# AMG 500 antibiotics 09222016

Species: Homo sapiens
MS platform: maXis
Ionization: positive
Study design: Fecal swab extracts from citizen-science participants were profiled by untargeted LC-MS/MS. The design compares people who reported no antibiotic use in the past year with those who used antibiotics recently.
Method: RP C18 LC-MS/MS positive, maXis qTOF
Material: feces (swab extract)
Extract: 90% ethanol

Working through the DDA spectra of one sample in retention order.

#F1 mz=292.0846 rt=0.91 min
above 20% of base peak: m/z 125.059 [C7H9O2+]; 141.053 [C7H9O3+]; 153.054 [C8H9O3+]; 171.066 [C8H11O4+]; 203.040 [C11H9NOS+•]; 292.083 [C11H18NO6S+ (precursor)]
5-20%: m/z 88.022; 122.027 [C3H8NO2S+]; 274.074 [C11H16NO5S+]; 275.060
Assignment: C11H18NO6S+; most likely C11H17NO6S as [M+H]+. No structure assigned.

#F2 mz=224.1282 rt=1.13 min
above 20% of base peak: m/z 121.028 [C7H5O2+]; 165.054 [C9H9O3+]; 224.128 [C12H18NO3+ (precursor)]
5-20%: m/z 85.065 [C5H9O+]; 87.043; 122.063; 159.963; 182.993; 207.110; 209.013
Assignment: Ion formula C12H18NO3+; adduct and structure open.

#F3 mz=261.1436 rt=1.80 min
above 20% of base peak: m/z 86.096 [C5H12N+]; 132.101 [C6H14NO2+]; 244.118 [C11H18NO5+]
5-20%: m/z 84.044 [C4H6NO+]; 130.049 [C5H8NO3+]; 198.113
below 5%: m/z 133.103; 188.073; 197.130; 245.120
Assignment: Putatively gamma-Glutamylleucine (C11H20N2O5, [M+H]+): CC(C)CC(NC(=O)CCC(N)C(=O)O)C(=O)O Isomers are not excluded.

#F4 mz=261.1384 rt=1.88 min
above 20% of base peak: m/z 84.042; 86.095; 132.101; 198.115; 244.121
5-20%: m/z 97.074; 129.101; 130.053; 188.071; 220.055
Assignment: No confident match or formula.

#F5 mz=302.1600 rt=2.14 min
above 20% of base peak: m/z 144.101 [C7H14NO2+]
5-20%: m/z 89.059 [C4H9O2+]; 98.093; 117.110; 141.054 [C7H9O3+]; 177.112 [C8H17O4+]; 250.186; 283.172; 284.109; 300.055
Assignment: Ion formula C14H24NO6+; adduct and structure open.

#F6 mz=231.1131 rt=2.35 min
above 20% of base peak: m/z 143.072 [C10H9N+•]; 158.096 [C11H12N+]; 168.081; 214.085 [C13H12NO2+]; 231.113 [C13H15N2O2+ (precursor)]
5-20%: m/z 130.066; 146.059 [C9H8NO+]; 156.081 [C11H10N+]; 185.103; 188.071 [C11H10NO2+]
Assignment: [M+H]+, C13H14N2O2, CC1NC(C(=O)O)Cc2c1[nH]c1ccccc21, Tetrahydroharman-3-carboxylic acid [level 2]

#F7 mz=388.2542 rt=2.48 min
above 20% of base peak: m/z 89.059 [C4H9O2+]; 133.086 [C6H13O3+]; 177.112 [C8H17O4+]; 371.227 [C16H35O9+]; 372.231
5-20%: m/z 134.089; 221.138; 283.175; 327.201 [C14H31O8+]
below 5%: m/z 388.251 [C16H38NO9+ (precursor)]
Assignment: Octaethylene glycol, OCCOCCOCCOCCOCCOCCOCCOCCO; C16H34O9, [M+NH4]+. No standard was run. Class: Organooxygen compounds.
Chance of each structure for C16H34O9 [M+NH4]+: 90% Octaethylene glycol, OCCOCCOCCOCCOCCOCCOCCOCCO | 10% other

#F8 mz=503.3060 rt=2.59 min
above 20% of base peak: m/z 89.059 [C4H9O2+]; 133.085 [C6H13O3+]; 177.112 [C8H17O4+]
5-20%: m/z 87.044 [C4H7O2+]; 134.090; 221.138 [C10H21O5+]; 503.305 [C22H47O12+ (precursor)]
below 5%: m/z 107.069 [C4H11O3+]; 131.071; 175.095 [C8H15O4+]
Assignment: Putatively undecaethylene glycol (C22H46O12, [M+H]+): O(CCOCCOCCO)CCOCCOCCOCCOCCOCCOCCOCCO

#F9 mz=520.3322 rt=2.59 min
above 20% of base peak: m/z 89.059 [C4H9O2+]; 133.085 [C6H13O3+]; 177.112 [C8H17O4+]; 503.305 [C22H47O12+]; 520.330 [C22H50NO12+ (precursor)]
5-20%: m/z 87.043 [C4H7O2+]; 221.138 [C10H21O5+]; 265.164; 459.281; 504.310
Assignment: Formula C22H46O12, ion [M+NH4]+. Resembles undecaethylene glycol (OCCOCCOCCOCCOCCOCCOCCOCCOCCOCCOCCO) but not peak for peak; possibly an isomer.

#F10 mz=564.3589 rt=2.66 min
above 20% of base peak: m/z 89.059 [C4H9O2+]; 133.085 [C6H13O3+]; 177.112 [C8H17O4+]; 221.138 [C10H21O5+]; 547.332 [C24H51O13+]; 564.358 [C24H54NO13+ (precursor)]
5-20%: m/z 87.043 [C4H7O2+]; 265.165 [C12H25O6+]; 503.309; 548.336
Assignment: Formula C24H50O13, ion [M+NH4]+. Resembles dodecaethylene glycol (OCCOCCOCCOCCOCCOCCOCCOCCOCCOCCOCCOCCO) but not peak for peak; possibly an isomer.

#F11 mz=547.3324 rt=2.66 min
above 20% of base peak: m/z 89.059 [C4H9O2+]; 133.086 [C6H13O3+]; 177.112 [C8H17O4+]
5-20%: m/z 87.043 [C4H7O2+]; 221.136; 547.332 [C24H51O13+ (precursor)]
below 5%: m/z 90.063; 131.070 [C6H11O3+]; 134.089; 175.095 [C8H15O4+]
Assignment: Ion formula C24H51O13+; adduct and structure open. Class: Organooxygen compounds.

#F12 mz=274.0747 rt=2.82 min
above 20% of base peak: m/z 153.054 [C8H9O3+]; 196.043 [C9H10NO2S+]; 239.163; 242.048 [C10H12NO4S+]; 274.074 [C11H16NO5S+ (precursor)]
5-20%: m/z 124.075 [C7H10NO+]; 125.060 [C7H9O2+]; 150.037 [C8H8NS+]; 198.058 [C9H12NO2S+]; 210.059
Assignment: C11H16NO5S+; most likely C11H15NO5S as [M+H]+. No structure assigned. Class: Carboxylic acids and derivatives.

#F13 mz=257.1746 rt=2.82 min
above 20% of base peak: m/z 109.064 [C7H9O+]; 119.084; 139.112 [C9H15O+]; 155.071; 161.133; 179.142 [C12H19O+]; 221.152 [C14H21O2+]; 239.164 [C14H23O3+]; 257.175 [C14H25O4+ (precursor)]
5-20%: m/z 135.117 [C10H15+]
Assignment: Ion formula C14H25O4+; adduct and structure open.

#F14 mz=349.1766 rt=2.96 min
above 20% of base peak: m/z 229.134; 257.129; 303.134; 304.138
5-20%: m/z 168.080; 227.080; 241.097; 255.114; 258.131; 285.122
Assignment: No confident match or formula.

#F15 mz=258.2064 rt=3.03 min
above 20% of base peak: m/z 212.200 [C13H26NO+]; 240.194; 258.206 [C14H28NO3+ (precursor)]
5-20%: m/z 91.054 [C7H7+]; 95.084; 121.101 [C9H13+]; 135.115 [C10H15+]; 161.130; 213.204; 223.170
Assignment: Ion formula C14H28NO3+; adduct and structure open.

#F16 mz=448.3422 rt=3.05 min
above 20% of base peak: m/z 89.059; 428.319; 430.332 [C27H44NO3+]; 431.339 [C27H45NO3+•]
5-20%: m/z 128.070 [C6H10NO2+]; 133.088; 161.133; 417.177; 429.318; 448.343 [C27H46NO4+ (precursor)]
Assignment: Ion formula C27H46NO4+; adduct and structure open.

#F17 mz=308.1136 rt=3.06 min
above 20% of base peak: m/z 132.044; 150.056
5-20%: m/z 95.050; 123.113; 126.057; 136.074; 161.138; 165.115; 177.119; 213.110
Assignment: No confident match or formula.

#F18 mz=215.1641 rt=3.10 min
above 20% of base peak: m/z 81.069 [C6H9+]; 95.085 [C7H11+]; 119.085 [C9H11+]; 161.133 [C12H17+]; 179.143 [C12H19O+]
5-20%: m/z 91.055; 121.102 [C9H13+]; 135.116 [C10H15+]; 137.134; 141.091 [C8H13O2+]
Assignment: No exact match. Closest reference: 3-hydroxylauric acid, CCCCCCCCCC(O)CC(=O)O ([M+H]+ 217.1798), shifted by -2.0157 (-H2). Likely C12H22O3, observed as [M+H]+. Probably two fewer hydrogens (one more ring or double bond); the site is not known. The link is tentative.

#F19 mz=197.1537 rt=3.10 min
above 20% of base peak: m/z 95.085 [C7H11+]; 137.132 [C10H17+]; 161.132 [C12H17+]; 179.142 [C12H19O+]
5-20%: m/z 81.069 [C6H9+]; 83.081; 93.070 [C7H9+]; 135.118; 174.071; 197.153 [C12H21O2+ (precursor)]
Assignment: Ion formula C12H21O2+; adduct and structure open.

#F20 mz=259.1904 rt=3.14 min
above 20% of base peak: m/z 163.148 [C12H19+]; 181.159 [C12H21O+]; 223.168 [C14H23O2+]; 241.180 [C14H25O3+]
5-20%: m/z 81.069 [C6H9+]; 95.085 [C7H11+]; 121.100 [C9H13+]; 129.054 [C6H9O3+]; 187.148 [C14H19+]; 205.157 [C14H21O+]
Assignment: C14H27O4+; most likely C14H26O4 as [M+H]+. No structure assigned.

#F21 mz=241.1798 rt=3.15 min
above 20% of base peak: m/z 121.101 [C9H13+]; 129.055; 163.148 [C12H19+]; 181.158 [C12H21O+]; 241.181 [C14H25O3+ (precursor)]
5-20%: m/z 81.070 [C6H9+]; 93.070 [C7H9+]; 95.085 [C7H11+]; 99.080 [C6H11O+]; 223.168 [C14H23O2+]
Assignment: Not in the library, but it fragments like FA 12:1;O offset by +26.0157 = +C2H2. Formula C14H24O3, [M+H]+. The scaffold is a hypothesis. Co-elutes with F20, which gives this ion as a fragment: possibly formed in the source.

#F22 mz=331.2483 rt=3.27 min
above 20% of base peak: m/z 93.070 [C7H9+]; 109.101 [C8H13+]; 119.084; 121.101 [C9H13+]; 253.214; 259.206; 277.215 [C18H29O2+]; 278.223 [C18H30O2+•]; 295.225 [C18H31O3+]; 313.237 [C18H33O4+]
Assignment: Ion formula C18H35O5+; adduct and structure open.

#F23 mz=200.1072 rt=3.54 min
above 20% of base peak: m/z 109.051 [C6H7NO+•]; 200.107 [C13H14NO+ (precursor)]
5-20%: m/z 106.063; 108.043
below 5%: m/z 79.054 [C6H7+]; 83.088; 107.076; 163.148; 165.069 [C13H9+]; 185.084 [C12H11NO+•]
Assignment: C13H14NO+; most likely C13H13NO as [M+H]+. No structure assigned.
Chance of each structure for C13H13NO [M+H]+: 23% p-(p-Toluidino)phenol, Cc1ccc(Nc2ccc(O)cc2)cc1 | 6% 4-(3-methylanilino)phenol, Cc1cccc(Nc2ccc(O)cc2)c1 | 3% 3-(4-methylanilino)phenol, Cc1ccc(Nc2cccc(O)c2)cc1 | 68% other

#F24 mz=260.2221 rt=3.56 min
above 20% of base peak: m/z 81.069 [C6H9+]; 95.085 [C7H11+]; 109.100 [C8H13+]; 165.163 [C12H21+]; 183.174 [C12H23O+]; 198.184 [C12H24NO+]
5-20%: m/z 93.064; 119.086 [C9H11+]; 123.114; 260.223 [C14H30NO3+ (precursor)]
Assignment: Ion formula C14H30NO3+; adduct and structure open.

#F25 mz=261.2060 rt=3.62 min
above 20% of base peak: m/z 95.084 [C7H11+]; 109.100 [C8H13+]; 165.165; 183.174 [C12H23O+]
5-20%: m/z 81.068; 109.062; 123.116 [C9H15+]; 133.099; 184.176; 189.162
Assignment: Ion formula C14H29O4+; adduct and structure open. This ion alone may not settle the call.

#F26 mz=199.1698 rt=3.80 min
above 20% of base peak: m/z 81.068; 83.084 [C6H11+]; 97.099; 115.076 [C6H11O2+]; 125.095 [C8H13O+]; 163.148 [C12H19+]; 181.158 [C12H21O+]; 199.170 [C12H23O2+ (precursor)]
5-20%: m/z 139.109; 182.161
Assignment: Ion formula C12H23O2+; adduct and structure open. May be an in-source fragment.

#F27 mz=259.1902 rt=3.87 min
above 20% of base peak: m/z 163.148 [C12H19+]; 181.159 [C12H21O+]; 223.169 [C14H23O2+]
5-20%: m/z 93.069 [C7H9+]; 97.099; 164.152; 182.165; 187.149; 241.182; 242.249
Assignment: Ion formula C14H27O4+; adduct and structure open.

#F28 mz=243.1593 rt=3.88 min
above 20% of base peak: m/z 81.069 [C6H9+]; 123.116 [C9H15+]
5-20%: m/z 79.053; 95.084 [C7H11+]; 124.117; 182.165; 183.137 [C11H19O2+]; 243.158 [C13H23O4+ (precursor)]
below 5%: m/z 122.059; 141.127
Assignment: C13H23O4+; most likely C13H22O4 as [M+H]+. No structure assigned.

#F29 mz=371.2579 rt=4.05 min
above 20% of base peak: m/z 145.101 [C11H13+]; 147.117 [C11H15+]; 325.252 [C23H33O+]; 326.256; 353.245 [C24H33O2+]; 371.256 [C24H35O3+ (precursor)]
5-20%: m/z 165.127 [C11H17O+]; 197.131 [C15H17+]; 199.149; 335.234
Assignment: Ion formula C24H35O3+; adduct and structure open. Class: Steroids and steroid derivatives.
Chance of each structure for C24H34O3 [M+H]+: 10% CC(CCC(=O)O)C1CCC2C3C=CC4C=CCCC4(C)C3CC(=O)C12C (in silico) | 4% 3-Oxo-5beta-chola-8(14),11-dien-24-oic Acid, CC(CCC(=O)O)C1CCC2=C3CCC4CC(=O)CCC4(C)C3C=CC21C | 86% other

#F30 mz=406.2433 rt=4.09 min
above 20% of base peak: m/z 107.085 [C8H11+]; 149.132 [C11H17+]
5-20%: m/z 93.070 [C7H9+]; 121.102; 150.137; 189.163 [C14H21+]; 267.198; 269.175 [C15H25O4+]; 329.197
below 5%: m/z 95.085 [C7H11+]
Assignment: C19H36NO8+; most likely C19H32O8 as [M+NH4]+. No structure assigned. Class: Carboxylic acids and derivatives.

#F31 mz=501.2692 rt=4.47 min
above 20% of base peak: m/z 145.100 [C11H13+]; 201.163 [C15H21+]
5-20%: m/z 79.055 [C6H7+]; 81.069 [C6H9+]; 95.085 [C7H11+]; 117.070 [C9H9+]; 119.085 [C9H11+]; 131.085 [C10H11+]; 159.116 [C12H15+]; 202.168
Assignment: Ion formula probably C25H41O10+.

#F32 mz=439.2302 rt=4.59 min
above 20% of base peak: m/z 379.208 [C19H32NaO6+]; 439.230 [C21H36NaO8+ (precursor)]
5-20%: m/z 437.250
below 5%: m/z 95.085 [C7H11+]; 107.085 [C8H11+]; 121.101 [C9H13+]; 135.115; 177.163 [C13H21+]; 319.188 [C17H28NaO4+]; 380.212
Assignment: C21H36NaO8+; most likely C21H36O8 as [M+Na]+. No structure assigned.

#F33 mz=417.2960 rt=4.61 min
above 20% of base peak: m/z 95.085 [C7H11+]; 106.049 [C3H8NO3+]; 121.100 [C9H13+]; 145.060 [C5H9N2O3+]; 163.072; 177.164 [C13H21+]; 237.221 [C16H29O+]; 266.252; 312.253 [C18H34NO3+]; 399.284 [C21H39N2O5+]
Assignment: C21H41N2O6+; most likely C21H40N2O6 as [M+H]+. No structure assigned. Class: Carboxylic acids and derivatives.
Chance of each structure for C21H40N2O6 [M+H]+: 11% CCCCCCCCCCCCCC(O)CC(=O)NCC(=O)NC(CO)C(=O)O (in silico) | 5% CC(C)CCCCCCCCCCC(O)CC(=O)NCC(=O)NC(CO)C(=O)O (in silico) | 84% other

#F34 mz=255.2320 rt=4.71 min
above 20% of base peak: m/z 83.085 [C6H11+]; 97.100 [C7H13+]; 125.095 [C8H13O+]; 135.116 [C10H15+]; 139.111 [C9H15O+]; 149.132; 153.127 [C10H17O+]; 163.147; 219.210 [C16H27+]; 237.221 [C16H29O+]
Assignment: Ion formula C16H31O2+; adduct and structure open.

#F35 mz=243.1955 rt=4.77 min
above 20% of base peak: m/z 95.085 [C7H11+]; 109.100 [C8H13+]; 165.164 [C12H21+]; 183.174 [C12H23O+]
5-20%: m/z 81.070 [C6H9+]; 83.085 [C6H11+]; 97.101 [C7H13+]; 123.117 [C9H15+]; 184.178; 189.164 [C14H21+]
Assignment: Ion formula C14H27O3+; adduct and structure open.
Chance of each structure for C14H26O3 [M+H]+: 15% [(Z)-12-hydroxydodec-9-enyl] acetate, CC(=O)OCCCCCCCCC=CCCO | 85% other

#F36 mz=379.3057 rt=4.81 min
above 20% of base peak: m/z 89.059 [C4H9O2+]; 133.086 [C6H13O3+]; 177.112 [C8H17O4+]; 239.149 [C10H23O6+]
5-20%: m/z 85.101 [C6H13+]; 107.069; 151.095 [C6H15O4+]; 195.124; 240.152
below 5%: m/z 178.115
Assignment: C20H43O6+; most likely C20H42O6 as [M+H]+. No structure assigned. Class: Organooxygen compounds.
Chance of each structure for C20H42O6 [M+H]+: 43% 2-[2-[2-[2-(2-decoxyethoxy)ethoxy]ethoxy]ethoxy]ethanol, CCCCCCCCCCOCCOCCOCCOCCOCCO | 17% CCCCCCCCC(C)OCCOCCOCCOCCOCCO | 4% CCCCCCC(C)CCOCCOCCOCCOCCOCCO | 36% other

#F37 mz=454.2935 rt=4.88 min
above 20% of base peak: m/z 89.059 [C4H9O2+]; 95.085 [C7H11+]; 133.084; 282.274; 313.272 [C19H37O3+]; 314.274
5-20%: m/z 85.101 [C6H13+]; 315.276; 436.272; 451.345
Assignment: Fragments are those of a lysophosphatidylethanolamine. Mass fits LPE 16:0, C21H44NO7P, as [M+H]+.

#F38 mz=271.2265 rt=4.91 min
above 20% of base peak: m/z 85.101 [C6H13+]; 97.100 [C7H13+]; 113.095 [C7H13O+]; 217.195 [C16H25+]; 225.222; 235.205 [C16H27O+]; 271.227 [C16H31O3+ (precursor)]
5-20%: m/z 95.085 [C7H11+]; 111.116 [C8H15+]; 253.216 [C16H29O2+]
Assignment: C16H31O3+; most likely C16H30O3 as [M+H]+. No structure assigned.
Chance of each structure for C16H30O3 [M+H]+: 27% 10-keto palmitic acid, CCCCCCC(=O)CCCCCCCCC(=O)O | 73% other
